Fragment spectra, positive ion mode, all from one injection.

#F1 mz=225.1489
73.029 486 C3H5O2+ (loss of C10H16O)
99.044 763 C5H7O2+ (loss of C8H14O)
119.086 598 C9H11+ (loss of C4H10O3)
121.101 626 C9H13+ (loss of C4H8O3)
123.081 999 C8H11O+ (loss of C5H10O2)
140.047 487 C7H8O3+•
149.096 855 C10H13O+ (loss of C3H8O2)
155.070 969 C8H11O3+ (loss of C5H10)
181.050 955
207.138 589 C13H19O2+ (loss of H2O)
Result: Ion C13H21O3+, likely [M+H]+ of C13H20O3; structure open. Confidence 0.92. tR 2.5 min.

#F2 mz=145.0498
71.049 296 C4H7O+ (loss of C2H2O3)
81.034 145 C5H5O+ (loss of CH2O2 + H2O)
85.028 188 C4H5O2+ (loss of C2H4O2)
98.060 86
99.044 999 C5H7O2+ (loss of CH2O2)
100.112 450
121.966 312
122.019 189
127.039 242 C6H7O3+ (loss of H2O)
145.050 170 precursor
Result: Composition C6H9O4+; not identified further. Confidence 1.00. tR 2.5 min.

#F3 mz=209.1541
71.049 535 C4H7O+ (loss of C9H14O)
93.070 606 C7H9+ (loss of C6H12O2)
99.044 999 C5H7O2+ (loss of C8H14)
99.080 828 C6H11O+ (loss of C7H10O)
107.086 464 C8H11+ (loss of C5H10O2)
109.101 723 C8H13+ (loss of C5H8O2)
133.101 776 C10H13+ (loss of C3H8O2)
149.060 469
151.112 549 C10H15O+ (loss of C3H6O)
153.091 988 C9H13O2+ (loss of C4H8)
Result: Level 4: C13H21O2+. tR 2.5 min.

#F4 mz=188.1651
69.070 186 C5H9+ (loss of C5H13NO2)
83.086 159 C6H11+ (loss of C4H11NO2)
107.086 244 C8H11+ (loss of C2H11NO2)
111.081 159 C7H11O+ (loss of C3H11NO)
123.081 154
125.096 251 C8H13O+ (loss of C2H9NO)
153.091 176
170.118 313
170.154 999 C10H20NO+ (loss of H2O)
188.165 524 precursor
Result: Composition C10H22NO2+; not identified further. Confidence 1.00. tR 2.5 min.

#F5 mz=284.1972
70.065 514 C4H8N+
112.087 115 C5H10N3+ (loss of C9H16O3)
113.071 125 C5H9N2O+ (loss of C9H17NO2)
154.123 84 C9H16NO+ (loss of C5H10N2O2)
168.078 54 C9H12O3+•
172.133 404 C9H18NO2+ (loss of C5H8N2O)
173.137 54
196.074 59
266.186 103 C14H24N3O2+ (loss of H2O)
284.197 999 precursor
Result: Tentative composition C14H26N3O3+. Confidence 0.77. tR 2.7 min.

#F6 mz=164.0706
55.055 75 C4H7+ (loss of C5H3NO2)
57.070 135
89.060 123
91.054 47 C7H7+ (loss of C2H3NO2)
119.086 88
120.081 59 C8H10N+ (loss of CO2)
136.076 999 C8H10NO+ (loss of CO)
137.079 114
147.044 68 C9H7O2+ (loss of NH3)
164.071 291 precursor
Result: Composition C9H10NO2+; not identified further. Confidence 1.00. tR 2.7 min.
Candidates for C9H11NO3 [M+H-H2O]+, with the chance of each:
0.15 Tyrosine, NC(Cc1ccc(O)cc1)C(=O)O
0.85 other

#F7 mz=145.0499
71.049 260 C4H7O+ (loss of C2H2O3)
81.034 194 C5H5O+ (loss of CH2O2 + H2O)
85.028 226 C4H5O2+ (loss of C2H4O2)
99.044 999 C5H7O2+ (loss of CH2O2)
100.112 582
121.966 390
122.019 157
123.965 136
127.039 257 C6H7O3+ (loss of H2O)
145.050 167 precursor
Result: Composition C6H9O4+; not identified further. Confidence 1.00. tR 2.7 min.

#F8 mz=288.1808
62.060 633 C2H8NO+
70.065 434 C4H8N+
125.024 369 C6H5O3+ (loss of C8H21NO2)
125.096 455 C8H13O+ (loss of C6H13NO4)
142.123 464 C8H16NO+ (loss of C6H10O4)
189.055 899
235.133 388 C14H19O3+ (loss of 2 H2O + NH3)
252.159 705 C14H22NO3+ (loss of 2 H2O)
253.144 445 C14H21O4+ (loss of H2O + NH3)
270.170 999 C14H24NO4+ (loss of H2O)
Result: Composition C14H26NO5+; not identified further. Confidence 0.98. tR 2.8 min.

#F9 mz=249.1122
129.070 77 C10H9+ (loss of C4H8O4)
131.086 126 C10H11+ (loss of C4H6O4)
157.065 55 C11H9O+ (loss of C3H8O3)
159.080 246 C11H11O+ (loss of C3H6O3)
161.096 69 C11H13O+ (loss of C3H4O3)
187.076 180 C12H11O2+ (loss of C2H6O2)
189.091 100 C12H13O2+ (loss of C2H4O2)
204.078 102 C12H12O3+•
231.102 69 C14H15O3+ (loss of H2O)
249.112 999 precursor
Result: Composition C14H17O4+; not identified further. Confidence 1.00. tR 2.8 min.

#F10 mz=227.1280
97.101 387 C7H13+ (loss of C5H6O4)
107.086 269 C8H11+ (loss of C4H8O4)
109.101 972 C8H13+ (loss of C4H6O4)
123.081 346 C8H11O+ (loss of C4H8O3)
125.096 725 C8H13O+ (loss of C4H6O3)
127.112 313 C8H15O+ (loss of C4H4O3)
151.112 432 C10H15O+ (loss of C2H4O3)
189.113 204 C9H17O4+ (loss of C3H2)
209.154 286
227.128 999 precursor
Result: Composition C12H19O4+; not identified further. May be an in-source fragment. Confidence 1.00. tR 2.9 min.

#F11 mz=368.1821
70.065 37
116.071 26
120.081 106 C8H10N+
148.051 61 C7H6N3O+
166.086 28
177.103 70 C10H13N2O+ (loss of C7H13NO5)
218.129 427 C12H16N3O+ (loss of C5H10O5)
219.132 61
236.139 999 C12H18N3O2+ (loss of C5H8O4)
237.143 141
Result: Ion C17H26N3O6+, likely [M+H]+ of C17H25N3O6; structure open. Likely class: Pyrimidine nucleosides. Confidence 0.91. tR 2.9 min.
Candidates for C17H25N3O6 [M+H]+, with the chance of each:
0.15 CCCCCC(O)c1cnc2ccn(C3OC(CO)C(O)C3O)c(=O)n12 (in silico)
0.85 other

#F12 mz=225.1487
71.049 259 C4H7O+ (loss of C9H14O2)
99.044 548 C5H7O2+ (loss of C8H14O)
107.086 209 C8H11+ (loss of C5H10O3)
109.101 221 C8H13+ (loss of C5H8O3)
123.081 205 C8H11O+ (loss of C5H10O2)
125.096 194 C8H13O+ (loss of C5H8O2)
137.097 315 C9H13O+ (loss of C4H8O2)
149.096 401 C10H13O+ (loss of C3H8O2)
167.107 266 C10H15O2+ (loss of C3H6O)
207.138 999 C13H19O2+ (loss of H2O)
Result: Composition C13H21O3+; not identified further. Confidence 1.00. tR 3.0 min.

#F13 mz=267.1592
99.044 271 C5H7O2+ (loss of C10H16O2)
123.081 167 C8H11O+ (loss of C7H12O3)
149.096 185 C10H13O+ (loss of C5H10O3)
167.107 199 C10H15O2+ (loss of C5H8O2)
191.107 201 C12H15O2+ (loss of C3H8O2)
209.118 999 C12H17O3+ (loss of C3H6O)
231.138 165 C15H19O2+ (loss of 2 H2O)
245.070 240
249.149 343 C15H21O3+ (loss of H2O)
267.159 313 precursor
Result: Composition C15H23O4+; not identified further. Confidence 1.00. tR 3.0 min.

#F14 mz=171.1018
55.055 999 C4H7+ (loss of C5H8O3)
67.055 161 C5H7+ (loss of C4H8O3)
69.070 159 C5H9+ (loss of C4H6O3)
79.054 199 C6H7+ (loss of C3H8O3)
81.070 175 C6H9+ (loss of C3H6O3)
83.086 572 C6H11+ (loss of C3H4O3)
97.101 952 C7H13+ (loss of C2H2O3)
100.112 160
107.086 224 C8H11+ (loss of CH2O2 + H2O)
125.096 278 C8H13O+ (loss of CH2O2)
Result: Composition C9H15O3+; not identified further. Likely class: Lactones. Confidence 1.00. tR 3.0 min.

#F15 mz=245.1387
79.054 233 C6H7+ (loss of C6H14O5)
81.070 228 C6H9+ (loss of C6H12O5)
93.070 256 C7H9+ (loss of C5H12O5)
121.101 999 C9H13+ (loss of C3H8O5)
135.117 329 C10H15+ (loss of C2H6O5)
139.112 389 C9H15O+ (loss of C3H6O4)
145.101 285 C11H13+ (loss of CH8O5)
163.112 675 C11H15O+ (loss of CH6O4)
227.128 479 C12H19O4+ (loss of H2O)
245.138 963 precursor
Result: Level 4: C12H21O5+. tR 3.1 min.

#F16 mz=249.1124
129.070 76 C10H9+ (loss of C4H8O4)
131.086 123 C10H11+ (loss of C4H6O4)
159.080 230 C11H11O+ (loss of C3H6O3)
161.096 69 C11H13O+ (loss of C3H4O3)
171.081 49 C12H11O+ (loss of C2H6O3)
187.076 174 C12H11O2+ (loss of C2H6O2)
189.091 95 C12H13O2+ (loss of C2H4O2)
204.078 87 C12H12O3+•
231.102 73 C14H15O3+ (loss of H2O)
249.112 999 precursor
Result: Composition C14H17O4+; not identified further. Confidence 1.00. tR 3.1 min.

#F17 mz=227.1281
79.054 281 C6H7+ (loss of C6H12O4)
81.070 333 C6H9+ (loss of C6H10O4)
93.070 349 C7H9+ (loss of C5H10O4)
95.086 392 C7H11+ (loss of C5H8O4)
107.086 259 C8H11+ (loss of C4H8O4)
121.101 999 C9H13+ (loss of C3H6O4)
135.117 252 C10H15+ (loss of C2H4O4)
139.112 291 C9H15O+ (loss of C3H4O3)
145.102 267 C11H13+ (loss of CH6O4)
163.112 461 C11H15O+ (loss of CH2O2 + H2O)
Result: Composition C12H19O4+; not identified further. Confidence 1.00. tR 3.1 min.

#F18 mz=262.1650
109.101 107 C8H13+ (loss of C4H11NO5)
111.044 287 C6H7O2+ (loss of C6H17NO3)
153.128 119 C10H17O+ (loss of C2H7NO4)
163.112 412 C11H15O+ (loss of CH9NO4)
181.123 485 C11H17O2+ (loss of CH7NO3)
191.107 745 C12H15O2+ (loss of H9NO3)
192.110 127
209.118 387 C12H17O3+ (loss of 2 H2O + NH3)
227.128 999 C12H19O4+ (loss of H2O + NH3)
228.131 143
Result: Ion C12H24NO5+, likely [M+NH4]+ of C12H20O5; structure open. Confidence 0.99. tR 3.3 min.
Candidates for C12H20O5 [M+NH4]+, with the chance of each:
0.30 4-Oxododecanedioic acid, O=C(O)CCCCCCCC(=O)CCC(=O)O
0.04 6-Oxododecanedioic acid, O=C(O)CCCCCC(=O)CCCCC(=O)O
0.66 other

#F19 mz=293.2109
93.070 431 C7H9+
95.086 591 C7H11+ (loss of C11H18O3)
99.044 401 C5H7O2+ (loss of C13H22O)
101.060 999 C5H9O2+ (loss of C13H20O)
119.086 345 C9H11+ (loss of C9H18O3)
121.101 383 C9H13+ (loss of C9H16O3)
125.096 499 C8H13O+ (loss of C10H16O2)
133.102 329 C10H13+ (loss of C8H16O3)
151.112 596 C10H15O+ (loss of C8H14O2)
275.201 510 C18H27O2+ (loss of H2O)
Result: Precursor ion composition C18H29O3+; no structure assigned. tR 3.4 min.

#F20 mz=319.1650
148.076 934 C9H10NO+ (loss of C8H13NO3)
149.079 88
159.092 111 C10H11N2+ (loss of C7H12O4)
166.086 999 C9H12NO2+ (loss of C8H11NO2)
188.071 189 C11H10NO2+ (loss of C6H13NO2)
194.082 572 C10H12NO3+ (loss of C7H11NO)
195.085 89
205.098 133 C11H13N2O2+ (loss of C6H10O2)
273.160 328 C16H21N2O2+ (loss of CH2O2)
301.155 197 C17H21N2O3+ (loss of H2O)
Result: Ion C17H23N2O4+, likely [M+H]+ of C17H22N2O4; structure open. Confidence 0.93. tR 3.4 min.

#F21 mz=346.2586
107.086 558 C8H11+
109.101 463 C8H13+
125.096 447 C8H13O+
127.112 533 C8H15O+
155.107 440 C9H15O2+ (loss of C9H21NO3)
193.159 831
211.170 994 C13H23O2+ (loss of C5H13NO3)
275.201 999 C18H27O2+ (loss of H9NO3)
293.211 792 C18H29O3+ (loss of 2 H2O + NH3)
311.222 926 C18H31O4+ (loss of H2O + NH3)
Result: Ion C18H36NO5+, likely [M+NH4]+ of C18H32O5; structure open. Confidence 0.90. tR 3.5 min.

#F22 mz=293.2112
81.070 730 C6H9+
93.070 736 C7H9+
95.086 806 C7H11+ (loss of C11H18O3)
105.070 684 C8H9+ (loss of C10H20O3)
107.086 979 C8H11+ (loss of C10H18O3)
123.081 999 C8H11O+ (loss of C10H18O2)
133.102 763 C10H13+ (loss of C8H16O3)
151.112 699 C10H15O+ (loss of C8H14O2)
168.102 738
275.201 800 C18H27O2+ (loss of H2O)
Result: Composition C18H29O3+; not identified further. Likely class: Fatty Acyls. Confidence 1.00. tR 3.6 min.

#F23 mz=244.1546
86.097 95
95.086 115 C7H11+ (loss of C5H11NO4)
107.086 108 C8H11+ (loss of C4H11NO4)
135.117 207 C10H15+ (loss of C2H7NO4)
145.101 115 C11H13+ (loss of CH9NO4)
163.112 367 C11H15O+ (loss of CH7NO3)
181.123 104 C11H17O2+ (loss of CH5NO2)
209.117 157 C12H17O3+ (loss of H2O + NH3)
227.128 999 C12H19O4+ (loss of NH3)
228.132 144
Result: Composition C12H22NO4+; not identified further. Confidence 1.00. tR 3.6 min.

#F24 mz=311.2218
95.086 410 C7H11+
107.086 801 C8H11+
109.045 849
109.101 421 C8H13+
125.096 999 C8H13O+ (loss of C10H18O3)
127.112 659 C8H15O+ (loss of C10H16O3)
156.077 504
175.149 455 C13H19+ (loss of C5H12O4)
193.159 650 C13H21O+ (loss of C5H10O3)
211.170 451 C13H23O2+ (loss of C5H8O2)
Result: Composition C18H31O4+; not identified further. Confidence 1.00. tR 3.6 min.

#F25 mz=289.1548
57.070 87 C4H9+
85.065 47 C5H9O+
130.065 54 C9H8N+ indolylmethyl (quinolinium)
146.060 172 C9H8NO+ (loss of C7H13NO2)
159.092 323 C10H11N2+ tryptophan immonium
160.095 40
188.071 999 C11H10NO2+ (loss of C5H11NO)
189.074 131
205.098 316 C11H13N2O2+ (loss of C5H8O)
243.149 65 C15H19N2O+ (loss of CH2O2)
Result: Neutral formula C16H20N2O3 ([M+H]+); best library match Trp-C5:0, SMILES CCCCC(=O)NC(Cc1c[nH]c2ccccc12)C(=O)O. tR 3.6 min.

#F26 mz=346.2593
81.070 385 C6H9+
93.070 274 C7H9+
95.086 291 C7H11+
107.086 423 C8H11+
109.101 379 C8H13+
155.107 342 C9H15O2+ (loss of C9H21NO3)
167.086 802 C13H11+ (loss of C5H25NO5)
173.118 309 C9H17O3+ (loss of C9H19NO2)
275.201 999 C18H27O2+ (loss of H9NO3)
293.211 614 C18H29O3+ (loss of 2 H2O + NH3)
Result: Ion C18H36NO5+, likely [M+NH4]+ of C18H32O5; structure open. Confidence 0.94. tR 3.7 min.

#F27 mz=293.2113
67.055 554 C5H7+
81.070 749 C6H9+
93.070 616 C7H9+
95.086 985 C7H11+ (loss of C11H18O3)
107.086 746 C8H11+ (loss of C10H18O3)
119.086 533 C9H11+ (loss of C9H18O3)
125.096 543 C8H13O+ (loss of C10H16O2)
133.102 536 C10H13+ (loss of C8H16O3)
275.201 842 C18H27O2+ (loss of H2O)
293.211 999 precursor
Result: Composition C18H29O3+; not identified further. Likely class: Fatty Acyls. Confidence 1.00. tR 3.7 min.

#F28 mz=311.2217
81.070 860 C6H9+
93.070 608 C7H9+
95.086 734 C7H11+
107.086 542 C8H11+
109.101 601 C8H13+
121.101 567 C9H13+ (loss of C9H18O4)
125.096 453 C8H13O+ (loss of C10H18O3)
149.060 447 C9H9O2+ (loss of C9H22O2)
275.201 843 C18H27O2+ (loss of 2 H2O)
293.211 999 C18H29O3+ (loss of H2O)
Result: Composition C18H31O4+; not identified further. Confidence 1.00. tR 3.8 min.

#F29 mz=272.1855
72.081 427 C4H10N+
93.070 103 C7H9+ (loss of C7H17NO4)
95.086 411 C7H11+ (loss of C7H15NO4)
109.101 194 C8H13+ (loss of C6H13NO4)
118.086 224 C5H12NO2+ (loss of C9H14O2)
119.086 199 C9H11+ (loss of C5H15NO4)
137.096 269 C9H13O+ (loss of C5H13NO3)
155.107 999 C9H15O2+ (loss of C5H11NO2)
156.110 97
189.055 173
Result: Ion C14H26NO4+, likely [M+H]+ of C14H25NO4; structure open. Likely class: Carboxylic acids and derivatives. Confidence 0.94. tR 3.9 min.

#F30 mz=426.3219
95.086 165 C7H11+
145.101 171 C11H13+
159.117 200 C12H15+
218.081 245
247.169 180
301.154 159
337.253 196 C24H33O+ (loss of H11NO4)
355.263 999 C24H35O2+ (loss of H9NO3)
356.267 237
373.274 470 C24H37O3+ (loss of 2 H2O + NH3)
Result: Composition C24H44NO5+; not identified further. Confidence 1.00. tR 3.9 min.

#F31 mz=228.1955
67.055 284 C5H7+ (loss of C8H19NO2)
69.070 210 C5H9+ (loss of C8H17NO2)
81.070 469 C6H9+ (loss of C7H17NO2)
83.086 458 C6H11+ (loss of C7H15NO2)
95.086 999 C7H11+ (loss of C6H15NO2)
97.101 364 C7H13+ (loss of C6H13NO2)
109.101 670 C8H13+ (loss of C5H13NO2)
133.102 214 C10H13+ (loss of C3H13NO2)
175.148 595 C13H19+ (loss of 2 H2O + NH3)
193.159 239 C13H21O+ (loss of H2O + NH3)
Result: Composition C13H26NO2+; not identified further. Likely class: Fatty Acyls. Confidence 1.00. tR 4.0 min.

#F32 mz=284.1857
59.050 92 C3H7O+
73.029 88 C3H5O2+
89.060 134
133.086 79
154.123 162 C9H16NO+ (loss of C6H10O3)
163.075 250
194.154 104 C12H20NO+ (loss of C3H6O3)
201.055 169
222.149 999 C13H20NO2+ (loss of C2H6O2)
240.160 762 C13H22NO3+ (loss of C2H4O)
Result: Composition C15H26NO4+; not identified further. Confidence 0.99. tR 4.0 min.

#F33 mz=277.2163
67.055 512 C5H7+
81.070 669 C6H9+ (loss of C12H20O2)
93.070 644 C7H9+ (loss of C11H20O2)
95.086 759 C7H11+ (loss of C11H18O2)
107.086 589 C8H11+ (loss of C10H18O2)
109.101 435 C8H13+ (loss of C10H16O2)
119.086 372 C9H11+ (loss of C9H18O2)
121.101 471 C9H13+ (loss of C9H16O2)
135.117 437 C10H15+ (loss of C8H14O2)
277.216 999 precursor
Result: Composition C18H29O2+; not identified further. Confidence 1.00. tR 4.0 min.

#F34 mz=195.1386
67.055 657 C5H7+ (loss of C7H12O2)
81.070 999 C6H9+ (loss of C6H10O2)
89.060 423
93.070 619 C7H9+ (loss of C5H10O2)
95.086 371 C7H11+ (loss of C5H8O2)
107.086 333 C8H11+ (loss of C4H8O2)
133.102 356 C10H13+ (loss of C2H6O2)
135.117 352 C10H15+ (loss of C2H4O2)
149.133 328 C11H17+ (loss of CH2O2)
195.139 358 precursor
Result: Composition C12H19O2+; not identified further. Confidence 1.00. tR 4.1 min.

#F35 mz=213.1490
67.055 729 C5H7+ (loss of C7H14O3)
79.054 313 C6H7+ (loss of C6H14O3)
81.070 999 C6H9+ (loss of C6H12O3)
83.086 309 C6H11+ (loss of C6H10O3)
93.070 656 C7H9+ (loss of C5H12O3)
95.086 320 C7H11+ (loss of C5H10O3)
107.086 389 C8H11+ (loss of C4H10O3)
133.102 253 C10H13+ (loss of C2H8O3)
135.117 266 C10H15+ (loss of C2H6O3)
149.133 586 C11H17+ (loss of CH2O2 + H2O)
Result: Composition C12H21O3+; not identified further. Confidence 1.00. tR 4.1 min.

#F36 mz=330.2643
81.070 412 C6H9+
83.086 270 C6H11+
93.070 301 C7H9+
95.086 436 C7H11+
107.086 301 C8H11+
121.101 440 C9H13+
147.117 243 C11H15+ (loss of C7H21NO4)
149.060 287 C9H9O2+ (loss of C9H27NO2)
277.216 999 C18H29O2+ (loss of 2 H2O + NH3)
295.227 641 C18H31O3+ (loss of H2O + NH3)
Result: Composition C18H36NO4+; not identified further. Confidence 1.00. tR 4.1 min.

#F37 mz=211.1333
67.055 257 C5H7+ (loss of C7H12O3)
81.034 481 C5H5O+ (loss of C7H14O2)
81.070 347 C6H9+ (loss of C6H10O3)
83.086 349 C6H11+ (loss of C6H8O3)
93.070 223 C7H9+ (loss of C5H10O3)
95.049 245 C6H7O+ (loss of C6H12O2)
95.086 217 C7H11+ (loss of C5H8O3)
105.034 477 C7H5O+ (loss of C5H14O2)
149.060 999 C9H9O2+ (loss of C3H10O)
193.123 336 C12H17O2+ (loss of H2O)
Result: Composition C12H19O3+; not identified further. Confidence 1.00. tR 4.1 min.

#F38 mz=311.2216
67.055 391 C5H7+
71.086 521 C5H11+
81.070 384 C6H9+
95.086 448 C7H11+
109.101 485 C8H13+
139.112 492 C9H15O+ (loss of C9H16O3)
151.112 484 C10H15O+ (loss of C8H16O3)
275.201 389 C18H27O2+ (loss of 2 H2O)
293.211 999 C18H29O3+ (loss of H2O)
311.220 413 precursor
Result: Composition C18H31O4+; not identified further. Confidence 1.00. tR 4.1 min.

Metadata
Source: Homo sapiens
Acquired on: Q Exactive
Study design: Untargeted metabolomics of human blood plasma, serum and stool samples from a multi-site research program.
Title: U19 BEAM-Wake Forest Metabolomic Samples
